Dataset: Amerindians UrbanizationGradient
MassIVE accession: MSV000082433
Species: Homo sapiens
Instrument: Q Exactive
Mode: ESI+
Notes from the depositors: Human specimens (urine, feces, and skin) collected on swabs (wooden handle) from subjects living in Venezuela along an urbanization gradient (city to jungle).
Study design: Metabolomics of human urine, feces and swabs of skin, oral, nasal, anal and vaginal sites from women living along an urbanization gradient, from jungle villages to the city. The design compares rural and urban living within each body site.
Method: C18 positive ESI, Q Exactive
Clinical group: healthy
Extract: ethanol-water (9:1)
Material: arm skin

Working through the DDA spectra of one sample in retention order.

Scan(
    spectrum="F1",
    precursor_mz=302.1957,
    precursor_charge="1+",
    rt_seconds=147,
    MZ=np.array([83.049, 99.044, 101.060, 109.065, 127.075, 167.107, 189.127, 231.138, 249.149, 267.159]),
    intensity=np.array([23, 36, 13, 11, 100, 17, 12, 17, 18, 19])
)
Ion C15H28NO5+, likely [M+NH4]+ of C15H24O5; structure open.
Fragment ions: m/z 83.049 C5H7O+ | m/z 99.044 C5H7O2+ | m/z 101.060 C5H9O2+ | m/z 109.065 C7H9O+ | m/z 127.075 C7H11O2+ | m/z 167.107 C10H15O2+ | m/z 189.127 C13H17O+ | m/z 231.138 C15H19O2+ (H9NO3 lost) | m/z 249.149 C15H21O3+ (2 H2O + NH3 lost) | m/z 267.159 C15H23O4+ (H2O + NH3 lost)
Structure candidates for C15H24O5 [M+NH4]+, most likely first: 14-hydroxypentadecane-2,5,8,11-tetrone, CC(=O)CCC(=O)CCC(=O)CCC(=O)CCC(C)O: 15% | none of these: 85%

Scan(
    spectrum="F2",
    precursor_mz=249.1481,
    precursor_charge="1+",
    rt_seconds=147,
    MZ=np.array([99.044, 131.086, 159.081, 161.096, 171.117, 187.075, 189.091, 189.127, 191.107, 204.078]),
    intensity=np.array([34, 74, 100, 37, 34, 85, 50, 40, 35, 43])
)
The ion is C15H21O3+.
Fragment ions: m/z 99.044 C5H7O2+ | m/z 131.086 C10H11+ | m/z 159.081 C11H11O+ (C4H10O2 lost) | m/z 161.096 C11H13O+ (C4H8O2 lost) | m/z 171.117 C13H15+ (C2H6O3 lost) | m/z 187.075 C12H11O2+ (C3H10O lost) | m/z 189.091 C12H13O2+ (C3H8O lost) | m/z 189.127 C13H17O+ (C2H4O2 lost) | m/z 191.107 C12H15O2+ (C3H6O lost)

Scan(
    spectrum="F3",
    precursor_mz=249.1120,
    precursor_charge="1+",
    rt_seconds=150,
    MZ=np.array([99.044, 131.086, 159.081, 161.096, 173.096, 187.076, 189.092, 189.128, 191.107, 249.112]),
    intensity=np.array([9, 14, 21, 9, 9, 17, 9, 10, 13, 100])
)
The ion is C14H17O4+.
Fragment ions: m/z 99.044 C5H7O2+ | m/z 131.086 C10H11+ | m/z 159.081 C11H11O+ (C3H6O3 lost) | m/z 161.096 C11H13O+ (C3H4O3 lost) | m/z 173.096 C12H13O+ (C2H4O3 lost) | m/z 187.076 C12H11O2+ (C2H6O2 lost) | m/z 189.092 C12H13O2+ (C2H4O2 lost) | m/z 191.107 C12H15O2+ (C2H2O2 lost) | m/z 249.112 precursor

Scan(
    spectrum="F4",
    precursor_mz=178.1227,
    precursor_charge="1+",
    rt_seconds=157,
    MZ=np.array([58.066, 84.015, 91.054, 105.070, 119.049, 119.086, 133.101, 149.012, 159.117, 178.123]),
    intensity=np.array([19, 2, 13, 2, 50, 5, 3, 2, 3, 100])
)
The ion is C11H16NO+.
Fragment ions: m/z 58.066 C3H8N+ | m/z 91.054 C7H7+ (C4H9NO lost) | m/z 105.070 C8H9+ (C3H7NO lost) | m/z 119.049 C8H7O+ (C3H9N lost) | m/z 119.086 C9H11+ (C2H5NO lost) | m/z 178.123 precursor
Structure candidates for C11H16NO [M]+, most likely first: (2-formylphenyl)methyl-trimethylazanium, C[N+](C)(C)Cc1ccccc1C=O: 16% | trimethyl(phenacyl)azanium, C[N+](C)(C)CC(=O)c1ccccc1: 9% | (3-formylphenyl)methyl-trimethylazanium, C[N+](C)(C)Cc1cccc(C=O)c1: 6% | none of these: 69%

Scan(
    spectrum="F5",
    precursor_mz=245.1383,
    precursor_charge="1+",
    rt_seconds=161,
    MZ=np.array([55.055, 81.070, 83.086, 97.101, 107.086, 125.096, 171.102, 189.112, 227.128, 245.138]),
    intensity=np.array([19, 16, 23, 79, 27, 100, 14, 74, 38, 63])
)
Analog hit: Diethyl 2-methyl-3-oxosuccinate | CCOC(=O)C(=O)C(C)C(=O)OCC | [M+H]+ | delta +42.0470 | +C3H6. So [M+H]+ of C12H20O5. The link is tentative.
Fragment ions: m/z 55.055 C4H7+ | m/z 81.070 C6H9+ | m/z 83.086 C6H11+ | m/z 97.101 C7H13+ | m/z 107.086 C8H11+ | m/z 171.102 C9H15O3+ (C3H6O2 lost) | m/z 189.112 C9H17O4+ (C3H4O lost) | m/z 245.138 precursor

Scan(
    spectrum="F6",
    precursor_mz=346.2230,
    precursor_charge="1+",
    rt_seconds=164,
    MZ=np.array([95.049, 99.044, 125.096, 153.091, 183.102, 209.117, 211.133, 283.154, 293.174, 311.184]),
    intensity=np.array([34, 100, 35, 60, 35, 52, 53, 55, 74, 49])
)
Ion C17H32NO6+, likely [M+NH4]+ of C17H28O6; structure open.
Fragment ions: m/z 95.049 C6H7O+ | m/z 99.044 C5H7O2+ | m/z 153.091 C9H13O2+ | m/z 183.102 C10H15O3+ | m/z 211.133 C12H19O3+ | m/z 283.154 C15H23O5+ (C2H9NO lost) | m/z 293.174 C17H25O4+ (2 H2O + NH3 lost)

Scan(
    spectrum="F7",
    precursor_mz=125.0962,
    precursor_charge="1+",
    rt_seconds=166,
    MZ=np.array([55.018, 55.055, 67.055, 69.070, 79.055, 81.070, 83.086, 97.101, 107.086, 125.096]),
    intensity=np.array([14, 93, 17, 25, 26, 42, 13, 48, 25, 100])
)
The ion is C8H13O+.
Fragment ions: m/z 55.018 C3H3O+ (C5H10 lost) | m/z 55.055 C4H7+ (C4H6O lost) | m/z 67.055 C5H7+ (C3H6O lost) | m/z 69.070 C5H9+ (C3H4O lost) | m/z 79.055 C6H7+ (C2H6O lost) | m/z 81.070 C6H9+ (C2H4O lost) | m/z 83.086 C6H11+ (C2H2O lost) | m/z 97.101 C7H13+ (CO lost) | m/z 107.086 C8H11+ (H2O lost)

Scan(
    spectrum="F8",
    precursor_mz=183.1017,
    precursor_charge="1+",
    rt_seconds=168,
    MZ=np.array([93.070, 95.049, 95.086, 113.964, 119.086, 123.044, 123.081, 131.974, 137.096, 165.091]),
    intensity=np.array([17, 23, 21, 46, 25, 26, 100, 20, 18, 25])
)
The ion is C10H15O3+. May be an in-source fragment.
Fragment ions: m/z 93.070 C7H9+ (C3H6O3 lost) | m/z 95.049 C6H7O+ (C4H8O2 lost) | m/z 95.086 C7H11+ (C3H4O3 lost) | m/z 119.086 C9H11+ (CH2O2 + H2O lost) | m/z 123.044 C7H7O2+ (C3H8O lost) | m/z 137.096 C9H13O+ (CH2O2 lost) | m/z 165.091 C10H13O2+ (H2O lost)

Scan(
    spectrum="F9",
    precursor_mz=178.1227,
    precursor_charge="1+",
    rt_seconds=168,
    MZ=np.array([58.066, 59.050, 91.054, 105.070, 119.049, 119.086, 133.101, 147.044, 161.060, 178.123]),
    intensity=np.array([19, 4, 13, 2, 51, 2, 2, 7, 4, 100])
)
The ion is C11H16NO+.
Fragment ions: m/z 58.066 C3H8N+ | m/z 59.050 C3H7O+ | m/z 91.054 C7H7+ (C4H9NO lost) | m/z 105.070 C8H9+ (C3H7NO lost) | m/z 119.049 C8H7O+ (C3H9N lost) | m/z 119.086 C9H11+ (C2H5NO lost) | m/z 178.123 precursor
Structure candidates for C11H16NO [M]+, most likely first: (2-formylphenyl)methyl-trimethylazanium, C[N+](C)(C)Cc1ccccc1C=O: 16% | trimethyl(phenacyl)azanium, C[N+](C)(C)CC(=O)c1ccccc1: 9% | (3-formylphenyl)methyl-trimethylazanium, C[N+](C)(C)Cc1cccc(C=O)c1: 6% | none of these: 69%

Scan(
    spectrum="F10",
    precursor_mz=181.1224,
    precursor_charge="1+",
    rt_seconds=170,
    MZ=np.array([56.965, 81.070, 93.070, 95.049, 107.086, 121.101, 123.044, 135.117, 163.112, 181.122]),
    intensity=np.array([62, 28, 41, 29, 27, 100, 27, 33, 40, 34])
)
The ion is C11H17O2+.
Fragment ions: m/z 81.070 C6H9+ | m/z 93.070 C7H9+ (C4H8O2 lost) | m/z 95.049 C6H7O+ (C5H10O lost) | m/z 107.086 C8H11+ (C3H6O2 lost) | m/z 123.044 C7H7O2+ (C4H10 lost) | m/z 135.117 C10H15+ (CH2O2 lost) | m/z 163.112 C11H15O+ (H2O lost) | m/z 181.122 precursor

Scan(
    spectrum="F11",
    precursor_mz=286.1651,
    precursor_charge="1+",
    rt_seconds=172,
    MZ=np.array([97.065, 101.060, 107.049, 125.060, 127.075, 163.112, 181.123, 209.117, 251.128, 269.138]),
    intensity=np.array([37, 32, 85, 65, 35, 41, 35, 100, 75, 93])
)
Ion C14H24NO5+, likely [M+NH4]+ of C14H20O5; structure open.
Fragment ions: m/z 97.065 C6H9O+ | m/z 101.060 C5H9O2+ | m/z 107.049 C7H7O+ | m/z 125.060 C7H9O2+ | m/z 127.075 C7H11O2+ | m/z 163.112 C11H15O+ | m/z 181.123 C11H17O2+ | m/z 209.117 C12H17O3+ (C2H7NO2 lost) | m/z 251.128 C14H19O4+ (H2O + NH3 lost) | m/z 269.138 C14H21O5+ (NH3 lost)

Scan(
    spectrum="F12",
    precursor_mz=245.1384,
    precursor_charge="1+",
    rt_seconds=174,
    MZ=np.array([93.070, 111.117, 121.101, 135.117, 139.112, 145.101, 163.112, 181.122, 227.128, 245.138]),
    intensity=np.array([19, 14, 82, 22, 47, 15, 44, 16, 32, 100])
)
The ion is C12H21O5+.
Fragment ions: m/z 93.070 C7H9+ | m/z 111.117 C8H15+ | m/z 135.117 C10H15+ | m/z 139.112 C9H15O+ | m/z 145.101 C11H13+ | m/z 163.112 C11H15O+ (CH6O4 lost) | m/z 181.122 C11H17O2+ (CH2O2 + H2O lost) | m/z 227.128 C12H19O4+ (H2O lost) | m/z 245.138 precursor

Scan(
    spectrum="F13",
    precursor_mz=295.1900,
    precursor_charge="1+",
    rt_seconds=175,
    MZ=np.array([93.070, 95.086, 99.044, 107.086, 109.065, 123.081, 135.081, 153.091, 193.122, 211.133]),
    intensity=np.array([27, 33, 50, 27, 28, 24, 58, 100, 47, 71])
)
The ion is C17H27O4+.
Fragment ions: m/z 93.070 C7H9+ | m/z 95.086 C7H11+ | m/z 99.044 C5H7O2+ | m/z 107.086 C8H11+ | m/z 109.065 C7H9O+ | m/z 135.081 C9H11O+ | m/z 153.091 C9H13O2+ | m/z 193.122 C12H17O2+ | m/z 211.133 C12H19O3+ (C5H8O lost)

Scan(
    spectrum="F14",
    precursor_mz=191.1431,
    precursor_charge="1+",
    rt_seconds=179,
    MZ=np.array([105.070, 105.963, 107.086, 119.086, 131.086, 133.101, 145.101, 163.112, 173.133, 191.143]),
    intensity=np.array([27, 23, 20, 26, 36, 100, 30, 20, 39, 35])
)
The ion is C13H19O+.
Fragment ions: m/z 105.070 C8H9+ (C5H10O lost) | m/z 107.086 C8H11+ (C5H8O lost) | m/z 119.086 C9H11+ (C4H8O lost) | m/z 131.086 C10H11+ (C3H8O lost) | m/z 145.101 C11H13+ (C2H6O lost) | m/z 163.112 C11H15O+ (C2H4 lost) | m/z 173.133 C13H17+ (H2O lost) | m/z 191.143 precursor

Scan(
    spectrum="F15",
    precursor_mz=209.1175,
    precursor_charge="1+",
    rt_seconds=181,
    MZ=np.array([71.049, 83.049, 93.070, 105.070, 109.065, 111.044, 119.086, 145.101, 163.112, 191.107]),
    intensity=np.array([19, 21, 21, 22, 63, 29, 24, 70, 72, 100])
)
The ion is C12H17O3+. May be an in-source fragment.
Fragment ions: m/z 71.049 C4H7O+ | m/z 83.049 C5H7O+ | m/z 93.070 C7H9+ | m/z 105.070 C8H9+ | m/z 109.065 C7H9O+ | m/z 111.044 C6H7O2+ (C6H10O lost) | m/z 119.086 C9H11+ (C3H6O3 lost) | m/z 145.101 C11H13+ (CH2O2 + H2O lost) | m/z 163.112 C11H15O+ (CH2O2 lost) | m/z 191.107 C12H15O2+ (H2O lost)

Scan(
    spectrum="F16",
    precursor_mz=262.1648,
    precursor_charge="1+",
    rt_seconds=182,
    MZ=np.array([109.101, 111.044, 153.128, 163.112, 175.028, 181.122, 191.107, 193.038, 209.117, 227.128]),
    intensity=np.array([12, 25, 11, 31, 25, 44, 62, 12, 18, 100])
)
Ion C12H24NO5+, likely [M+NH4]+ of C12H20O5; structure open.
Fragment ions: m/z 109.101 C8H13+ | m/z 111.044 C6H7O2+ | m/z 153.128 C10H17O+ | m/z 163.112 C11H15O+ (CH9NO4 lost) | m/z 181.122 C11H17O2+ (CH7NO3 lost) | m/z 191.107 C12H15O2+ (H9NO3 lost) | m/z 209.117 C12H17O3+ (2 H2O + NH3 lost) | m/z 227.128 C12H19O4+ (H2O + NH3 lost)
Structure candidates for C12H20O5 [M+NH4]+, most likely first: 4-Oxododecanedioic acid, O=C(O)CCCCCCCC(=O)CCC(=O)O: 30% | 6-Oxododecanedioic acid, O=C(O)CCCCCC(=O)CCCCC(=O)O: 4% | none of these: 66%

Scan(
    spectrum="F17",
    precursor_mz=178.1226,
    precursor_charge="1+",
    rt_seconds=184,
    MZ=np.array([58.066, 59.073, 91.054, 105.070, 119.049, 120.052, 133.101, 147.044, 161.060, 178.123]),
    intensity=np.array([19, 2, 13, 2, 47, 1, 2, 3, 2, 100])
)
The ion is C11H16NO+.
Fragment ions: m/z 58.066 C3H8N+ | m/z 91.054 C7H7+ (C4H9NO lost) | m/z 119.049 C8H7O+ (C3H9N lost) | m/z 178.123 precursor
Structure candidates for C11H16NO [M]+, most likely first: (2-formylphenyl)methyl-trimethylazanium, C[N+](C)(C)Cc1ccccc1C=O: 16% | trimethyl(phenacyl)azanium, C[N+](C)(C)CC(=O)c1ccccc1: 9% | (3-formylphenyl)methyl-trimethylazanium, C[N+](C)(C)Cc1cccc(C=O)c1: 6% | none of these: 69%

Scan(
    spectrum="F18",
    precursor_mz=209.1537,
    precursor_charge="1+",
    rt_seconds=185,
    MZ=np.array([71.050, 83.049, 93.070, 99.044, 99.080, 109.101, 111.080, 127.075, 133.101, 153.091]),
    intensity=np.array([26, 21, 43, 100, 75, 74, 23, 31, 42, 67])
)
The ion is C13H21O2+.
Fragment ions: m/z 71.050 C4H7O+ | m/z 83.049 C5H7O+ | m/z 93.070 C7H9+ | m/z 99.044 C5H7O2+ | m/z 99.080 C6H11O+ | m/z 109.101 C8H13+ | m/z 111.080 C7H11O+ (C6H10O lost) | m/z 127.075 C7H11O2+ (C6H10 lost) | m/z 153.091 C9H13O2+ (C4H8 lost)

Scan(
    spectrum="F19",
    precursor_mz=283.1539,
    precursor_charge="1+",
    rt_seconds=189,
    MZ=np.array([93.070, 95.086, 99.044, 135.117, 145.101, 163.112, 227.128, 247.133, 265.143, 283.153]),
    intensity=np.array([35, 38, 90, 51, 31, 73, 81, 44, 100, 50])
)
The ion is C15H23O5+.
Fragment ions: m/z 93.070 C7H9+ | m/z 95.086 C7H11+ | m/z 99.044 C5H7O2+ | m/z 135.117 C10H15+ | m/z 145.101 C11H13+ | m/z 163.112 C11H15O+ | m/z 227.128 C12H19O4+ (C3H4O lost) | m/z 247.133 C15H19O3+ (2 H2O lost) | m/z 265.143 C15H21O4+ (H2O lost) | m/z 283.153 precursor

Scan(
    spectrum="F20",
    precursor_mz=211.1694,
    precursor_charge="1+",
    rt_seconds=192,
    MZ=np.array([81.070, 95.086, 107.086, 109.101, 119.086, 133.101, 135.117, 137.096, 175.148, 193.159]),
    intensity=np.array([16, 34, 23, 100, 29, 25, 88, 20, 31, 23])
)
The ion is C13H23O2+.
Fragment ions: m/z 81.070 C6H9+ | m/z 95.086 C7H11+ | m/z 107.086 C8H11+ | m/z 109.101 C8H13+ | m/z 135.117 C10H15+ (C3H8O2 lost) | m/z 137.096 C9H13O+ (C4H10O lost) | m/z 175.148 C13H19+ (2 H2O lost) | m/z 193.159 C13H21O+ (H2O lost)

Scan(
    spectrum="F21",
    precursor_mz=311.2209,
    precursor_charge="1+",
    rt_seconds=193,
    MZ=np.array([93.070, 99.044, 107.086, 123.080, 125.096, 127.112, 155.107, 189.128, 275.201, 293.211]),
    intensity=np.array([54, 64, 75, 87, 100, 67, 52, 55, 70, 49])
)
The ion is C18H31O4+.
Fragment ions: m/z 93.070 C7H9+ | m/z 99.044 C5H7O2+ | m/z 107.086 C8H11+ | m/z 127.112 C8H15O+ | m/z 155.107 C9H15O2+ | m/z 275.201 C18H27O2+ (2 H2O lost) | m/z 293.211 C18H29O3+ (H2O lost)

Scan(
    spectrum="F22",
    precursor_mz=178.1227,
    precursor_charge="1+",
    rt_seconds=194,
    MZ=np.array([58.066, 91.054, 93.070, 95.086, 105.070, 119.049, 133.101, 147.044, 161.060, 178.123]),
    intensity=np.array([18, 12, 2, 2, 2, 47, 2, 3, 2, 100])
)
The ion is C11H16NO+.
Fragment ions: m/z 58.066 C3H8N+ | m/z 91.054 C7H7+ (C4H9NO lost) | m/z 95.086 C7H11+ (C4H5NO lost) | m/z 105.070 C8H9+ (C3H7NO lost) | m/z 119.049 C8H7O+ (C3H9N lost) | m/z 178.123 precursor
Structure candidates for C11H16NO [M]+, most likely first: (2-formylphenyl)methyl-trimethylazanium, C[N+](C)(C)Cc1ccccc1C=O: 16% | trimethyl(phenacyl)azanium, C[N+](C)(C)CC(=O)c1ccccc1: 9% | (3-formylphenyl)methyl-trimethylazanium, C[N+](C)(C)Cc1cccc(C=O)c1: 6% | none of these: 69%

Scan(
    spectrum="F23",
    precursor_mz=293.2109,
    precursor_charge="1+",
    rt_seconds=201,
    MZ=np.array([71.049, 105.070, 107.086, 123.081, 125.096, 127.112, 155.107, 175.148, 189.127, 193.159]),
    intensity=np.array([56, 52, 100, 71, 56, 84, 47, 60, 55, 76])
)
The ion is C18H29O3+.
Fragment ions: m/z 71.049 C4H7O+ | m/z 105.070 C8H9+ | m/z 107.086 C8H11+ | m/z 127.112 C8H15O+ | m/z 155.107 C9H15O2+ | m/z 175.148 C13H19+ | m/z 189.127 C13H17O+ | m/z 193.159 C13H21O+

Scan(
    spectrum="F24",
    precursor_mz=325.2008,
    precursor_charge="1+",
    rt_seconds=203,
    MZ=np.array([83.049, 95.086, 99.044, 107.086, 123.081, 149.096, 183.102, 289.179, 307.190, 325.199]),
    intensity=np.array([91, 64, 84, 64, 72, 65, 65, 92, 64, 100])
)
The ion is C18H29O5+.
Fragment ions: m/z 83.049 C5H7O+ | m/z 95.086 C7H11+ | m/z 99.044 C5H7O2+ | m/z 107.086 C8H11+ | m/z 149.096 C10H13O+ | m/z 183.102 C10H15O3+ | m/z 289.179 C18H25O3+ (2 H2O lost) | m/z 307.190 C18H27O4+ (H2O lost) | m/z 325.199 precursor

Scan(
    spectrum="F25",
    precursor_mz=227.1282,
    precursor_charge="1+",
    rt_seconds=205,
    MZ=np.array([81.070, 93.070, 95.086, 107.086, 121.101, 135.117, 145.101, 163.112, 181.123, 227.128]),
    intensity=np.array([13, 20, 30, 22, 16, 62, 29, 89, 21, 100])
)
The ion is C12H19O4+.
Fragment ions: m/z 81.070 C6H9+ | m/z 93.070 C7H9+ | m/z 95.086 C7H11+ | m/z 107.086 C8H11+ | m/z 135.117 C10H15+ (C2H4O4 lost) | m/z 145.101 C11H13+ (CH6O4 lost) | m/z 163.112 C11H15O+ (CH2O2 + H2O lost) | m/z 181.123 C11H17O2+ (CH2O2 lost) | m/z 227.128 precursor

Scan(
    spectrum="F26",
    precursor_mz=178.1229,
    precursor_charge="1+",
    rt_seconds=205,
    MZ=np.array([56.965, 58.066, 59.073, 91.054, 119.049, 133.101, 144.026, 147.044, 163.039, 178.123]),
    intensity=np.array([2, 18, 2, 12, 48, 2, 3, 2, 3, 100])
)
The ion is C11H16NO+.
Fragment ions: m/z 58.066 C3H8N+ | m/z 91.054 C7H7+ (C4H9NO lost) | m/z 119.049 C8H7O+ (C3H9N lost) | m/z 178.123 precursor
Structure candidates for C11H16NO [M]+, most likely first: (2-formylphenyl)methyl-trimethylazanium, C[N+](C)(C)Cc1ccccc1C=O: 16% | trimethyl(phenacyl)azanium, C[N+](C)(C)CC(=O)c1ccccc1: 9% | (3-formylphenyl)methyl-trimethylazanium, C[N+](C)(C)Cc1cccc(C=O)c1: 6% | none of these: 69%

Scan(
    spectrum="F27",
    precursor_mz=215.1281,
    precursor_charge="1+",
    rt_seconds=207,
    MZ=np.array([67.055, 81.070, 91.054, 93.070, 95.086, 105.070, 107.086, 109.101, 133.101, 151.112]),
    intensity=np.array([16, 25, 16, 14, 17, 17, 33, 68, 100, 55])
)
The ion is C11H19O4+.
Fragment ions: m/z 67.055 C5H7+ | m/z 81.070 C6H9+ | m/z 91.054 C7H7+ | m/z 93.070 C7H9+ | m/z 95.086 C7H11+ | m/z 105.070 C8H9+ | m/z 107.086 C8H11+ | m/z 109.101 C8H13+ | m/z 151.112 C10H15O+ (CH2O2 + H2O lost)

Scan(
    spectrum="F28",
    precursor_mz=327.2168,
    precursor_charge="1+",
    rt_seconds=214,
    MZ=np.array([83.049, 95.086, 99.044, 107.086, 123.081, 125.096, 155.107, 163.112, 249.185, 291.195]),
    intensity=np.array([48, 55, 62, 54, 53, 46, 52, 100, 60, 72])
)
The ion is C18H31O5+.
Fragment ions: m/z 83.049 C5H7O+ | m/z 95.086 C7H11+ | m/z 99.044 C5H7O2+ | m/z 107.086 C8H11+ | m/z 155.107 C9H15O2+ | m/z 163.112 C11H15O+ | m/z 249.185 C16H25O2+ (C2H6O3 lost) | m/z 291.195 C18H27O3+ (2 H2O lost)

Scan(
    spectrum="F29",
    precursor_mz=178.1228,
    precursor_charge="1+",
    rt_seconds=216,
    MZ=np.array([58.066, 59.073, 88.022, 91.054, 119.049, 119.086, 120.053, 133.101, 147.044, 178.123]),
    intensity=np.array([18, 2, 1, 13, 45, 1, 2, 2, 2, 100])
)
The ion is C11H16NO+.
Fragment ions: m/z 58.066 C3H8N+ | m/z 91.054 C7H7+ (C4H9NO lost) | m/z 119.049 C8H7O+ (C3H9N lost) | m/z 178.123 precursor
Structure candidates for C11H16NO [M]+, most likely first: (2-formylphenyl)methyl-trimethylazanium, C[N+](C)(C)Cc1ccccc1C=O: 16% | trimethyl(phenacyl)azanium, C[N+](C)(C)CC(=O)c1ccccc1: 9% | (3-formylphenyl)methyl-trimethylazanium, C[N+](C)(C)Cc1cccc(C=O)c1: 6% | none of these: 69%

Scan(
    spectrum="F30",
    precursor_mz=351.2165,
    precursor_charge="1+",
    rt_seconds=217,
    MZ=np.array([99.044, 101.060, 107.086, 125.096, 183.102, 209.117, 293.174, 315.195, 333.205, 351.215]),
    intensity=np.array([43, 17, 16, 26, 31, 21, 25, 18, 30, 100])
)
The ion is C20H31O5+.
Fragment ions: m/z 99.044 C5H7O2+ | m/z 101.060 C5H9O2+ | m/z 107.086 C8H11+ | m/z 183.102 C10H15O3+ | m/z 209.117 C12H17O3+ | m/z 293.174 C17H25O4+ (C3H6O lost) | m/z 315.195 C20H27O3+ (2 H2O lost) | m/z 333.205 C20H29O4+ (H2O lost) | m/z 351.215 precursor

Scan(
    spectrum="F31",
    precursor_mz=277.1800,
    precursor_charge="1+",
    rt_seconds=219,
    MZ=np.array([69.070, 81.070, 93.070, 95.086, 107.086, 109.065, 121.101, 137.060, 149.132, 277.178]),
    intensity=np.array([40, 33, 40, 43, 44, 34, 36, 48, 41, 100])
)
Level 3: related to the [M+H-H2O]+ ion of 2-Methyl-6-methylidene-9-propan-2-yl-11-oxatricyclo[6.2.1.01,5]undecan-8-ol, C=C1CC2(O)OC3(CC2C(C)C)C(C)CCC13, with +C2H2O2 (+58.0055 Da). That gives C17H25O3+. Treat the relationship as a lead only.
Fragment ions: m/z 69.070 C5H9+ | m/z 81.070 C6H9+ | m/z 93.070 C7H9+ | m/z 95.086 C7H11+ | m/z 107.086 C8H11+ | m/z 109.065 C7H9O+ | m/z 137.060 C8H9O2+ | m/z 149.132 C11H17+ | m/z 277.178 precursor

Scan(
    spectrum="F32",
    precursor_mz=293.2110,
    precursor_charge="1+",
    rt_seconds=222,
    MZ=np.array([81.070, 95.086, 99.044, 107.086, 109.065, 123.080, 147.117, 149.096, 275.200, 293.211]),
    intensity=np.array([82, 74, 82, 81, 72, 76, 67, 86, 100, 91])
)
The ion is C18H29O3+.
Fragment ions: m/z 81.070 C6H9+ | m/z 95.086 C7H11+ | m/z 99.044 C5H7O2+ | m/z 107.086 C8H11+ | m/z 109.065 C7H9O+ | m/z 147.117 C11H15+ | m/z 149.096 C10H13O+ | m/z 275.200 C18H27O2+ (H2O lost) | m/z 293.211 precursor

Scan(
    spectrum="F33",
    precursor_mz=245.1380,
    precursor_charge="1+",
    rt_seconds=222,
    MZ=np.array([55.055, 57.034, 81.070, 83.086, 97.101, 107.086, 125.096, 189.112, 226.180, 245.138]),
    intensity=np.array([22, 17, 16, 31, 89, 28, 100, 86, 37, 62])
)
The ion is C12H21O5+.
Fragment ions: m/z 55.055 C4H7+ | m/z 57.034 C3H5O+ | m/z 81.070 C6H9+ | m/z 83.086 C6H11+ | m/z 97.101 C7H13+ | m/z 107.086 C8H11+ | m/z 189.112 C9H17O4+ (C3H4O lost) | m/z 245.138 precursor

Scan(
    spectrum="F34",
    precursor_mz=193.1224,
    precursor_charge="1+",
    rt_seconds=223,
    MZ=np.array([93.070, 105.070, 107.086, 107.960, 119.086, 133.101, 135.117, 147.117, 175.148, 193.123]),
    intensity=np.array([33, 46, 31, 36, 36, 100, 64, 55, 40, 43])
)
The ion is C12H17O2+.
Fragment ions: m/z 93.070 C7H9+ | m/z 105.070 C8H9+ (C4H8O2 lost) | m/z 107.086 C8H11+ (C4H6O2 lost) | m/z 119.086 C9H11+ (C3H6O2 lost) | m/z 135.117 C10H15+ (C2H2O2 lost) | m/z 147.117 C11H15+ (CH2O2 lost) | m/z 193.123 precursor

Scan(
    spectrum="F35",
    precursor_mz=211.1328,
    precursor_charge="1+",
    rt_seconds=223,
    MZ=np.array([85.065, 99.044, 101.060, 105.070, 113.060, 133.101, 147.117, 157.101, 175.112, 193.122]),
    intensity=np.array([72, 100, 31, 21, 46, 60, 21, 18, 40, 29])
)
The ion is C12H19O3+.
Fragment ions: m/z 85.065 C5H9O+ | m/z 99.044 C5H7O2+ | m/z 101.060 C5H9O2+ | m/z 105.070 C8H9+ | m/z 113.060 C6H9O2+ (C6H10O lost) | m/z 147.117 C11H15+ (CH2O2 + H2O lost) | m/z 157.101 C12H13+ (3 H2O lost) | m/z 175.112 C12H15O+ (2 H2O lost) | m/z 193.122 C12H17O2+ (H2O lost)

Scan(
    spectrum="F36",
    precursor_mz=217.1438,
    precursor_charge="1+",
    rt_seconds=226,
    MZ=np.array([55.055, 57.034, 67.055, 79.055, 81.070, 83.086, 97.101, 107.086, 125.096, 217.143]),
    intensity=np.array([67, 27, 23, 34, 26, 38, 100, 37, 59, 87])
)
The ion is C11H21O4+. May be an in-source fragment.
Fragment ions: m/z 55.055 C4H7+ | m/z 57.034 C3H5O+ | m/z 67.055 C5H7+ | m/z 79.055 C6H7+ | m/z 81.070 C6H9+ | m/z 83.086 C6H11+ | m/z 97.101 C7H13+ | m/z 107.086 C8H11+ | m/z 217.143 precursor

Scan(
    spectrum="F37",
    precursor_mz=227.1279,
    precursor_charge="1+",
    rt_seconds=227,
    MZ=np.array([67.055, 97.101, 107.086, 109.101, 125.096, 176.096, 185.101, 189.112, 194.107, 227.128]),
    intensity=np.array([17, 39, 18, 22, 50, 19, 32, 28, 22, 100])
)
The ion is C12H19O4+. May be an in-source fragment.
Fragment ions: m/z 67.055 C5H7+ | m/z 97.101 C7H13+ | m/z 107.086 C8H11+ | m/z 109.101 C8H13+ | m/z 189.112 C9H17O4+ (C3H2 lost) | m/z 227.128 precursor

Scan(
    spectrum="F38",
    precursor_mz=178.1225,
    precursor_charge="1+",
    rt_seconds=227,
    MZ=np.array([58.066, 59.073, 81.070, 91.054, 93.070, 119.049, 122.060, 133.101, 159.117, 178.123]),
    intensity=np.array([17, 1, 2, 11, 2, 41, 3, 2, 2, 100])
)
The ion is C11H16NO+.
Fragment ions: m/z 58.066 C3H8N+ | m/z 81.070 C6H9+ (C5H7NO lost) | m/z 91.054 C7H7+ (C4H9NO lost) | m/z 93.070 C7H9+ (C4H7NO lost) | m/z 119.049 C8H7O+ (C3H9N lost) | m/z 122.060 C7H8NO+ (C4H8 lost) | m/z 178.123 precursor
Structure candidates for C11H16NO [M]+, most likely first: (2-formylphenyl)methyl-trimethylazanium, C[N+](C)(C)Cc1ccccc1C=O: 16% | trimethyl(phenacyl)azanium, C[N+](C)(C)CC(=O)c1ccccc1: 9% | (3-formylphenyl)methyl-trimethylazanium, C[N+](C)(C)Cc1cccc(C=O)c1: 6% | none of these: 69%
